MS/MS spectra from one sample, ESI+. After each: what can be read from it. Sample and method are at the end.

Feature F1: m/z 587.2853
297.1257 (6), 299.1373 (5), 331.1628 (6, C13H23N4O6+), 344.1797 (10), 345.1790 (4), 346.1927 (15, C22H24N3O+), 347.1963 (5), 355.2610 (7), 360.2067 (18, C23H26N3O+), 361.2113 (6), 390.1812 (17, C23H24N3O3+), 403.1872 (10, C21H27N2O6+), 404.1969 (25, C24H26N3O3+), 405.2032 (11), 411.2215 (5), 418.2162 (3), 419.2219 (21, C27H31O4+), 420.2290 (7, C25H30N3O3+), 429.2319 (5, C31H29N2+), 445.2004 (7, C28H29O5+), 448.1952 (4), 462.2020 (100, C26H28N3O5+), 463.2083 (85), 464.2144 (39), 465.2216 (6), 509.1928 (4), 527.1901 (5), 545.2051 (6), 587.2859 (23, C33H39N4O6+ (precursor))
Interpretation: Ion C33H39N4O6+, likely [M+H]+ of C33H38N4O6; structure open. Likely class: Tetrapyrroles and derivatives. (p = 0.91). It comes off at 4.9 min.
Candidates for C33H38N4O6 [M+H]+, with the chance of each: C=CC1=C(C)C(=O)NC1=CC1=NC(=Cc2[nH]c(CC3NC(=O)C(CC)=C3C)c(C)c2CCC(=O)O)C(CCC(=O)O)=C1C (in silico), p=0.12; not listed, p=0.88

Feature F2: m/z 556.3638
119.0854 (7, C9H11+), 120.0812 (49, C8H10N+ phenylalanine immonium), 135.1171 (5), 142.9371 (9), 145.1012 (5, C11H13+), 147.1162 (7, C11H15+), 159.1157 (8), 163.1121 (7), 166.0856 (100, C9H12NO2+), 167.0905 (5), 169.1026 (7), 199.1478 (7, C15H19+), 201.1639 (5, C15H21+), 209.1334 (11, C16H17+), 213.1658 (11), 223.1493 (8, C17H19+), 225.1640 (6, C17H21+), 227.1440 (13, C16H19O+), 227.1799 (8, C17H23+), 228.1444 (4), 239.1826 (5), 241.1942 (6), 243.1748 (8, C17H23O+), 248.1270 (21), 249.1651 (5), 295.2086 (5), 295.2403 (7), 319.2419 (33, C24H31+), 320.2450 (11), 337.2533 (63, C24H33O+), 338.2543 (14), 475.3483 (7), 502.3328 (44, C33H44NO3+ loss of 3 H2O), 503.3309 (19), 520.3461 (5), 554.2406 (5)
Interpretation: Neutral formula C33H49NO6 ([M+H]+); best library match Phe-CA, SMILES C(=O)(CCC(C)C1CCC2C3C(O)CC4CC(O)CCC4(C)C3CC(O)C12C)NC(Cc1ccccc1)C(=O)O. A positional isomer or stereoisomer could give the same spectrum. It comes off at 5.2 min.

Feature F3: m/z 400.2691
81.0716 (14), 85.0290 (30, C4H5O2+), 91.0549 (12, C7H7+), 93.0697 (11, C7H9+), 95.0851 (20, C7H11+), 96.0909 (7), 105.0707 (6, C8H9+), 107.0848 (15, C8H11+), 109.0634 (5), 109.1007 (12, C8H13+), 119.0862 (18, C9H11+), 121.1010 (10, C9H13+), 133.1010 (13, C10H13+), 135.1172 (20, C10H15+), 137.1315 (8), 143.0857 (5, C11H11+), 144.1027 (22, C7H14NO2+), 145.1004 (8, C11H13+), 151.1485 (5, C11H19+), 153.1276 (10, C10H17O+), 159.1159 (5), 161.1327 (33, C12H17+), 162.1353 (8), 179.1429 (14, C12H19O+), 197.1521 (14), 203.1128 (5), 236.1287 (5), 239.0911 (20), 278.1395 (7), 279.1194 (5), 311.0238 (5), 313.0386 (7), 323.1830 (23), 380.2810 (12), 398.2878 (15), 400.2673 (100, C21H38NO6+ (precursor))
Interpretation: Level 3: CAR 14:2;O2 | C21H37NO6 | [M+H]+. Only the carbons, unsaturation and extra oxygens of the chain are known. It comes off at 4.5 min.

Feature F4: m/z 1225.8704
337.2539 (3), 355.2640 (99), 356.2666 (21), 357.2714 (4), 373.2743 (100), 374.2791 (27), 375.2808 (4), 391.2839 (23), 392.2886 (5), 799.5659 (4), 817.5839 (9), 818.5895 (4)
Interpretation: Unknown. It comes off at 4.8 min.

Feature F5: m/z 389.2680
95.0865 (15, C7H11+), 119.0860 (15, C9H11+), 121.1026 (18), 131.0840 (17), 133.1008 (29, C10H13+), 135.1156 (9), 145.1004 (25, C11H13+), 147.1168 (34, C11H15+), 149.1312 (9), 155.0868 (11), 157.1010 (22, C12H13+), 159.1173 (29, C12H15+), 161.1339 (18), 167.1070 (8), 169.1019 (11, C13H13+), 173.1328 (21, C13H17+), 175.1500 (9), 183.1160 (9), 185.1335 (13, C14H17+), 187.1472 (10), 195.1181 (9), 199.1470 (11), 207.1376 (16), 211.1490 (19, C16H19+), 213.1644 (24, C16H21+), 225.1660 (12), 229.1597 (12, C16H21O+), 247.1694 (12, C16H23O2+), 261.1839 (21), 319.2434 (15), 335.2353 (11), 337.2524 (37), 353.2458 (25), 354.2491 (12), 355.2635 (100), 356.2671 (16)
Interpretation: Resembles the [M+H-H2O]+ spectrum of 3a,4b,7a-trihydroxy-5b-cholanoic acid (CC(CCC(=O)O)C1CCC2C3C(O)CC4C(O)C(O)CCC4(C)C3CCC12C, m/z 391.2843); the precursor differs by -H2. That gives C24H37O4+. The scaffold is a hypothesis. It comes off at 4.5 min.

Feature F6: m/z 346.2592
69.0705 (3), 83.0867 (11), 85.0287 (100, C4H5O2+), 86.0312 (3), 122.1019 (3), 143.1437 (32, C9H19O+), 144.1020 (27, C7H14NO2+), 145.0488 (20, C6H9O4+), 145.1059 (5), 162.1133 (3), 204.1219 (5), 346.2590 (51, C18H36NO5+ (precursor))
Interpretation: acylcarnitine; CAR 11:0;O; C18H35NO5; [M+H]+. The places of the oxygens and of any double bond are not determined. It comes off at 4.5 min.

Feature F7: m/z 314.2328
85.0287 (100, C4H5O2+), 86.0332 (4), 135.1169 (4), 144.1021 (10, C7H14NO2+), 153.1266 (7, C10H17O+), 157.0492 (9, C7H9O4+), 171.1366 (6), 255.1592 (17, C14H23O4+ loss of C3H9N), 314.2322 (16, C17H32NO4+ (precursor))
Interpretation: [M+H]+ of CAR 10:1, C17H31NO4 (rule-based lipid annotation). Double-bond position and branching are not determined. It comes off at 4.7 min.

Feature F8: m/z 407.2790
95.0860 (10), 105.0699 (10, C8H9+), 107.0860 (12, C8H11+), 109.1014 (11, C8H13+), 119.0857 (16, C9H11+), 121.1009 (11, C9H13+), 131.0858 (14, C10H11+), 133.1012 (13, C10H13+), 143.0862 (15, C11H11+), 145.1014 (27, C11H13+), 147.1166 (21, C11H15+), 157.1011 (24, C12H13+), 159.1167 (26, C12H15+), 161.1325 (15, C12H17+), 171.1176 (16, C13H15+), 183.1159 (13), 185.1333 (15, C14H17+), 197.1325 (43, C15H17+), 198.1362 (10), 199.1478 (25, C15H19+), 211.1474 (19, C16H19+), 213.1639 (67, C16H21+), 214.1674 (13), 225.1643 (18), 231.1744 (13, C16H23O+), 243.1376 (37), 245.1536 (10, C16H21O2+), 307.2416 (78, C23H31+), 308.2458 (20), 317.2262 (11, C24H29+ loss of H10O5), 325.2526 (36, C23H33O+ loss of CH6O4), 335.2365 (34, C24H31O+ loss of H8O4), 336.2401 (11), 353.2473 (100, C24H33O2+ loss of 3 H2O), 354.2499 (26), 371.2570 (20)
Interpretation: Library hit: 3-alpha-7-beta-12-keto; C24H38O5; [M+H]+; C1(=O)CC2C(C(O)CC3CC(O)CCC32C)C2CCC(C(C)CCC(=O)O)C12C. Class: Lipids and lipid-like molecules > Steroids and steroid derivatives. It comes off at 4.6 min.

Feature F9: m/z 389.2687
95.0860 (17, C7H11+), 105.0703 (21, C8H9+), 107.0867 (17), 119.0846 (17), 131.0850 (16, C10H11+), 133.1007 (28, C10H13+), 135.1167 (16, C10H15+), 143.0856 (30, C11H11+), 145.1010 (33, C11H13+), 147.1183 (19), 157.1010 (26, C12H13+), 159.1172 (27, C12H15+), 169.1012 (17, C13H13+), 171.1175 (24, C13H15+), 175.1112 (20, C12H15O+), 183.1168 (23, C14H15+), 185.1331 (21, C14H17+), 197.1328 (30, C15H17+), 199.1479 (27, C15H19+), 209.1326 (27, C16H17+), 211.1474 (23, C16H19+), 223.1471 (17), 225.1643 (26, C17H21+), 227.1426 (27, C16H19O+), 229.1576 (18), 235.1483 (26), 243.1390 (24, C16H19O2+), 245.1528 (25), 253.1586 (18), 307.2380 (15), 317.2256 (35, C24H29+ loss of H8O4), 335.2368 (89, C24H31O+ loss of 3 H2O), 336.2404 (18), 353.2470 (100, C24H33O2+ loss of 2 H2O), 354.2515 (25), 371.2576 (33, C24H35O3+ loss of H2O)
Interpretation: The ion is C24H37O4+. Likely class: Steroids and steroid derivatives. (p = 1.00). It comes off at 5.1 min.

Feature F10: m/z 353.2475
143.0856 (100, C11H11+), 144.0903 (17), 145.1012 (67, C11H13+), 155.0859 (23, C12H11+), 157.1010 (67, C12H13+), 159.1158 (14), 169.1014 (60, C13H13+), 170.1094 (28, C13H14+•), 171.1160 (46), 183.1167 (68, C14H15+), 184.1244 (25, C14H16+•), 185.1328 (53, C14H17+), 193.1000 (15), 196.1237 (31), 197.1317 (36), 199.1482 (44, C15H19+), 209.1332 (78, C16H17+), 210.1402 (26, C16H18+•), 211.1475 (25, C16H19+), 223.1480 (18, C17H19+), 225.1639 (67, C17H21+), 227.1431 (53, C16H19O+), 235.1481 (95, C18H19+), 236.1506 (21), 245.1536 (62, C16H21O2+), 249.1633 (22, C19H21+), 253.1590 (50, C18H21O+), 261.1642 (20), 267.1739 (16, C19H23O+ loss of C5H10O), 271.1691 (48, C18H23O2+ loss of C6H10), 285.1856 (37, C19H25O2+ loss of C5H8), 297.1849 (70, C20H25O2+ loss of C4H8), 311.2014 (24, C21H27O2+ loss of C3H6), 317.2263 (45, C24H29+ loss of 2 H2O), 335.2361 (38, C24H31O+ loss of H2O), 353.2477 (47, C24H33O2+ (precursor))
Interpretation: The ion is C24H33O2+. Likely class: Steroids and steroid derivatives. May be an in-source fragment. (p = 1.00). It comes off at 5.1 min.

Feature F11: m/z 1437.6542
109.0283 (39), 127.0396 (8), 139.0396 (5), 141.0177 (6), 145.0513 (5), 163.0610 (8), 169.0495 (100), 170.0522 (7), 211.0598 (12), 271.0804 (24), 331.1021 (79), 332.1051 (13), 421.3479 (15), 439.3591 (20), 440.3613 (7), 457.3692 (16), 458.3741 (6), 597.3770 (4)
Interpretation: [M+H]+, C67H104O33, CC(=O)OCC1OC(OC2C(O)COC(OC3C(O)C(C)(C)CC4C5=CCC6C7(C)CCC(OC8OC(C(=O)O)C(O)C(O)C8OC8OC(CO)C(O)C(O)C8OC8OC(CO)C(O)C(O)C8O)C(C)(CO)C7CCC6(C)C5(C)CCC43C)C2O)C(OC(C)=O)C(OC(C)=O)C1OC(C)=O, soyasaponin Ab [level 2] No standard was run, so an isomer is possible. Belongs to Lipids and lipid-like molecules / Prenol lipids. It comes off at 5.1 min.

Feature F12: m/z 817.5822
337.2529 (6, C24H33O+), 355.2635 (100, C24H35O2+), 356.2668 (28), 357.2697 (3), 373.2739 (42, C24H37O3+), 374.2773 (12), 391.2841 (4, C24H39O4+)
Interpretation: The ion is C48H81O10+. Likely class: Steroids and steroid derivatives. (p = 1.00). It comes off at 4.8 min.
Candidates for C24H40O5 [2M+H]+, with the chance of each: cholic acid, CC(CCC(=O)O)C1CCC2C3C(O)CC4CC(O)CCC4(C)C3CC(O)C12C, p=0.30; not listed, p=0.70

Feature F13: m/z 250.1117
134.0463 (35, C5H4N5+), 152.0576 (3), 165.0232 (19, C6H5N4S+ loss of C5H11N), 166.0304 (3), 182.0496 (100, C6H8N5S+ loss of C5H8), 184.0454 (4), 194.0462 (4)
Interpretation: Ion C11H16N5S+, likely [M+H]+ of C11H15N5S; structure open. Likely class: Imidazopyrimidines. (p = 0.98). It comes off at 4.7 min.
Candidates for C11H15N5S [M+H]+, with the chance of each: N-(3-methylbut-2-enyl)-2-methylsulfanyl-7H-purin-6-amine, CSc1nc(NCC=C(C)C)c2[nH]cnc2n1, p=0.34; not listed, p=0.66

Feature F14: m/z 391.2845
95.0858 (5, C7H11+), 105.0696 (8, C8H9+), 107.0858 (11, C8H11+), 109.1018 (5, C8H13+), 119.0856 (9, C9H11+), 121.1014 (8, C9H13+), 131.0861 (8, C10H11+), 133.1011 (11, C10H13+), 135.1170 (7, C10H15+), 145.1009 (16, C11H13+), 147.1168 (20, C11H15+), 149.1324 (5, C11H17+), 157.1016 (6, C12H13+), 159.1169 (19, C12H15+), 161.1329 (15, C12H17+), 167.1070 (6, C10H15O2+), 171.1168 (8, C13H15+), 173.1324 (9, C13H17+), 175.1490 (6, C13H19+), 185.1325 (8, C14H17+), 189.1268 (5, C13H17O+), 199.1490 (11, C15H19+), 201.1638 (6, C15H21+), 207.1376 (10, C13H19O2+), 213.1643 (26, C16H21+), 215.1792 (6, C16H23+), 227.1790 (7, C17H23+), 241.1947 (9, C18H25+), 247.1698 (5, C16H23O2+), 261.1836 (6), 319.2420 (10, C24H31+ loss of H8O4), 337.2525 (20, C24H33O+ loss of 3 H2O), 338.2564 (6), 355.2631 (100, C24H35O2+ loss of 2 H2O), 356.2659 (23), 373.2740 (5, C24H37O3+ loss of H2O)
Interpretation: The ion is C24H39O4+. Likely class: Steroids and steroid derivatives. (p = 1.00). It comes off at 4.8 min.

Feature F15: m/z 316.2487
85.0287 (100, C4H5O2+), 95.0864 (3, C7H11+), 144.1027 (11, C7H14NO2+), 155.1439 (5, C10H19O+), 257.1742 (11, C14H25O4+ loss of C3H9N), 316.2477 (18, C17H34NO4+ (precursor))
Interpretation: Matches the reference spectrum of CAR 10:0: C17H33NO4, ion [M+H]+. Belongs to acylcarnitine. It comes off at 5.1 min.

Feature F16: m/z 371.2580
93.0696 (16, C7H9+), 95.0858 (23, C7H11+), 105.0698 (15, C8H9+), 107.0854 (14, C8H11+), 119.0857 (20, C9H11+), 131.0859 (18, C10H11+), 133.1012 (38, C10H13+), 143.0859 (15, C11H11+), 145.1021 (35, C11H13+), 147.1166 (22, C11H15+), 155.0850 (18, C12H11+), 157.1014 (29, C12H13+), 159.1158 (38), 161.1326 (16, C12H17+), 169.1008 (22, C13H13+), 171.1168 (18, C13H15+), 175.1106 (16), 183.1167 (17, C14H15+), 185.1325 (16, C14H17+), 197.1319 (42, C15H17+), 199.1481 (32, C15H19+), 209.1323 (15, C16H17+), 211.1465 (33), 213.1644 (16, C16H21+), 223.1462 (14), 225.1626 (20), 227.1431 (33, C16H19O+), 261.1675 (15), 309.2578 (21, C23H33+ loss of CH2O3), 317.2278 (25, C24H29+ loss of 3 H2O), 335.2373 (70, C24H31O+ loss of 2 H2O), 336.2368 (16), 353.2474 (100, C24H33O2+ loss of H2O), 354.2512 (28), 355.2624 (22), 371.2564 (30, C24H35O3+ (precursor))
Interpretation: The ion is C24H35O3+. Likely class: Steroids and steroid derivatives. May be an in-source fragment. (p = 1.00). It comes off at 5.1 min.

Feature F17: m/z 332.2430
69.0699 (9, C5H9+), 85.0290 (100, C4H5O2+), 86.0311 (5), 103.0404 (4), 107.0863 (6, C8H11+), 121.0133 (4), 135.1165 (7, C10H15+), 144.1016 (22, C7H14NO2+), 145.0487 (12, C6H9O4+), 153.0002 (4), 153.1258 (9), 173.1302 (4), 204.1211 (4), 255.1594 (6, C14H23O4+ loss of C3H11NO), 332.2426 (42, C17H34NO5+ (precursor))
Interpretation: CAR 10:0;O, C17H33NO5, [M+H]+; acylcarnitine by its class-specific fragments. It comes off at 4.3 min.

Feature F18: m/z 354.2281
81.0706 (46, C6H9+), 85.0293 (64, C4H5O2+), 91.0542 (20, C7H7+), 93.0701 (48, C7H9+), 95.0859 (51, C7H11+), 105.0703 (46, C8H9+), 107.0852 (69, C8H11+), 109.1013 (69, C8H13+), 119.0867 (61, C9H11+), 121.1007 (83, C9H13+), 131.0869 (36), 133.1020 (100, C10H13+), 135.1158 (58), 143.0830 (18), 144.1008 (24), 145.1017 (67, C11H13+), 147.1176 (82, C11H15+), 149.1331 (53, C11H17+), 159.1174 (67, C12H15+), 161.1340 (69), 163.1471 (25), 165.1267 (77, C11H17O+), 173.1304 (42), 175.1494 (43), 177.1277 (25, C12H17O+), 187.1457 (26), 191.1051 (27), 201.1649 (54, C15H21+), 213.1634 (20, C16H21+), 215.1791 (63, C16H23+), 229.1947 (18, C17H25+), 247.1678 (45), 261.1836 (50), 275.2001 (30, C18H27O2+ loss of CH5NO3), 309.2628 (20), 354.2284 (34, C19H32NO5+ (precursor))
Interpretation: CAR 12:3;O, C19H31NO5, [M+H]+; acylcarnitine by its class-specific fragments. Only the carbons, unsaturation and extra oxygens of the chain are known. It comes off at 5.0 min.

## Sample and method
Sample origin: Acinonyx jubatus
Acquired on: maXis
Method: C18 positive ESI maXis
Treatment: original diet (Special Beef)
Material: feces
Health: unhealthy
Study: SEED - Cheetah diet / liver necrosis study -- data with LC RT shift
Keywords: cheetah, liver, diet, food, fecal, retention time shift
